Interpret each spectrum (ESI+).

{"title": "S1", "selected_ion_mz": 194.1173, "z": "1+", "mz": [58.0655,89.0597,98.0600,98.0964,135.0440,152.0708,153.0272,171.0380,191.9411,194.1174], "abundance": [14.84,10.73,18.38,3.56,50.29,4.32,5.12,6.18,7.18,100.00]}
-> The ion is C11H16NO2+. Retention 0.1 min.
Peaks:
- 58.0655 C3H8N+
- 98.0600 C5H8NO+ (loss of C6H8O)
- 98.0964 C6H12N+ (loss of C5H4O2)
- 135.0440 C8H7O2+ (loss of C3H9N)
- 152.0708 C8H10NO2+ (loss of C3H6)
- 194.1174 C11H16NO2+ precursor
Candidates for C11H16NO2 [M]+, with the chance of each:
- 6% C[N+](C)(C)CC(=O)c1ccc(O)cc1 (in silico)
- 4% (4-carboxyphenyl)methyl-trimethylazanium, C[N+](C)(C)Cc1ccc(C(=O)O)cc1
- 90% not listed

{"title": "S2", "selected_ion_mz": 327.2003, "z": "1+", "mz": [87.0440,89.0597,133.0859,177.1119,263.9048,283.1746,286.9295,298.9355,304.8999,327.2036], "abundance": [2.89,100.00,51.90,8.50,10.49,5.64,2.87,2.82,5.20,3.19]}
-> heptaethylene glycol, OCCOCCOCCOCCOCCOCCOCCO; C14H30O8, [M+H]+. No standard was run. Retention 0.1 min.
Peaks:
- 89.0597 C4H9O2+ from *CCOCCO
- 177.1119 C8H17O4+ from *CCOCCOCCOCCO
- 283.1746 C12H27O7+ (loss of C2H4O)
- 327.2036 C14H31O8+ precursor
Candidates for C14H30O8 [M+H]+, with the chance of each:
- 98% heptaethylene glycol, OCCOCCOCCOCCOCCOCCOCCO
- 2% not listed

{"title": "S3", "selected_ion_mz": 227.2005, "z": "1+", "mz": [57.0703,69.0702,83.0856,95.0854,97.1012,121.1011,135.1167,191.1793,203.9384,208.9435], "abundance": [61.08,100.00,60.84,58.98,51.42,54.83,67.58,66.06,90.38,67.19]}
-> The ion is C14H27O2+. Retention 0.2 min.
Peaks:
- 57.0703 C4H9+
- 69.0702 C5H9+
- 83.0856 C6H11+
- 95.0854 C7H11+
- 97.1012 C7H13+
- 121.1011 C9H13+
- 191.1793 C14H23+ (loss of 2 H2O)

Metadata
Organism or sample type: Homo sapiens
Mass spectrometer: Q Exactive
Study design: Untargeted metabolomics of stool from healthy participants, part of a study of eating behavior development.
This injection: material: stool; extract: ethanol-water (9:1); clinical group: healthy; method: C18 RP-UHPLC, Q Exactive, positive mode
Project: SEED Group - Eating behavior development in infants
